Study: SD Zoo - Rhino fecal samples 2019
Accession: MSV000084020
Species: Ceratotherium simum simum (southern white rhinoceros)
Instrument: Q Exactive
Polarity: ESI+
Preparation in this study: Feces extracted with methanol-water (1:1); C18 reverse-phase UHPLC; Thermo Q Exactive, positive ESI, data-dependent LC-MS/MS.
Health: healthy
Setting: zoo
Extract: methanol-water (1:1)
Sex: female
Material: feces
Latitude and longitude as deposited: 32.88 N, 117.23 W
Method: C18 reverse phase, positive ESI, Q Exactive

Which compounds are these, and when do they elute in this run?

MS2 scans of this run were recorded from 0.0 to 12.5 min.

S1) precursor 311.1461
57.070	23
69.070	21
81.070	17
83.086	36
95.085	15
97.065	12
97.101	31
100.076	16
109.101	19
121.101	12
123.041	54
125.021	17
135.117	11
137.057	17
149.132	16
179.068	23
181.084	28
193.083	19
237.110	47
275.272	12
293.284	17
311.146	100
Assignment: Ion C14H24NaO6+, likely [M+Na]+ of C14H24O6; structure open. Retention 8.4 min.
Assigned peaks: m/z 57.070 C4H9+; m/z 69.070 C5H9+; m/z 81.070 C6H9+; m/z 83.086 C6H11+; m/z 95.085 C7H11+; m/z 97.065 C6H9O+; m/z 97.101 C7H13+; m/z 109.101 C8H13+; m/z 121.101 C9H13+ loss of C5H11NaO6; m/z 123.041 C5H8NaO2+ loss of C9H16O4; m/z 125.021 C4H6NaO3+ loss of C10H18O3; m/z 135.117 C10H15+ loss of C4H9NaO6; m/z 137.057 C6H10NaO2+ loss of C8H14O4; m/z 149.132 C11H17+ loss of C3H7NaO6; m/z 179.068 C8H12NaO3+ loss of C6H12O3; m/z 181.084 C8H14NaO3+ loss of C6H10O3; m/z 193.083 C9H14NaO3+ loss of C5H10O3; m/z 237.110 C11H18NaO4+ loss of C3H6O2; m/z 311.146 precursor

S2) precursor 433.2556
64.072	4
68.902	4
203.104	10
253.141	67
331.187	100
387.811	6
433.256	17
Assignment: Ion C23H38NaO6+, likely [M+Na]+ of C23H38O6; structure open. Retention 7.6 min.
Ranked candidates for C23H38O6 [M+Na]+: CCC(C)C(=O)OC1CCCC2C=CC(C)C(CCC(O)CC(O)CC(=O)O)C21 (0.13); CC(C)(C)C(=O)OCC1(CO)CC(=CCCCCCCCCCCC=O)C(=O)O1 (0.07); other (0.80)
Assigned peaks: m/z 203.104 C11H16NaO2+; m/z 253.141 C12H22NaO4+ loss of C11H16O2; m/z 331.187 C18H28NaO4+ loss of C5H10O2; m/z 433.256 precursor

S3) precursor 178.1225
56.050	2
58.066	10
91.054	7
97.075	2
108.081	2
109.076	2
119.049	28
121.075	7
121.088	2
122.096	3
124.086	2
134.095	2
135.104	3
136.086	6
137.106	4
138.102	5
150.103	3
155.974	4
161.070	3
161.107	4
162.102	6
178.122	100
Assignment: Ion C11H16NO+, likely [M+H]+ of C11H15NO; structure open. Retention 11.8 min.
Assigned peaks: m/z 56.050 C3H6N+ loss of C8H10O; m/z 58.066 C3H8N+ loss of C8H8O; m/z 91.054 C7H7+ loss of C4H9NO; m/z 108.081 C7H10N+ loss of C4H6O; m/z 119.049 C8H7O+ loss of C3H9N; m/z 122.096 C8H12N+ loss of C3H4O; m/z 178.122 precursor

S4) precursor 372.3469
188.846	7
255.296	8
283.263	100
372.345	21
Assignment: Composition C22H46NO3+; not identified further. Retention 7.0 min.
Assigned peaks: m/z 283.263 C18H35O2+ loss of C4H11NO; m/z 372.345 precursor

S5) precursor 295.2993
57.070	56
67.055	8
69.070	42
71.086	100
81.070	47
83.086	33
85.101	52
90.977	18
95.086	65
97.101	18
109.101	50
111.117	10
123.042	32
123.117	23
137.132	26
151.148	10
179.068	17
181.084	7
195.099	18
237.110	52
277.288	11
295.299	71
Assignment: Composition C20H39O+; not identified further. Retention 7.1 min.
Assigned peaks: m/z 57.070 C4H9+; m/z 67.055 C5H7+; m/z 69.070 C5H9+; m/z 71.086 C5H11+; m/z 81.070 C6H9+; m/z 83.086 C6H11+; m/z 85.101 C6H13+; m/z 95.086 C7H11+; m/z 97.101 C7H13+ loss of C13H26O; m/z 109.101 C8H13+ loss of C12H26O; m/z 111.117 C8H15+ loss of C12H24O; m/z 123.117 C9H15+ loss of C11H24O; m/z 137.132 C10H17+ loss of C10H22O; m/z 151.148 C11H19+ loss of C9H20O; m/z 295.299 precursor
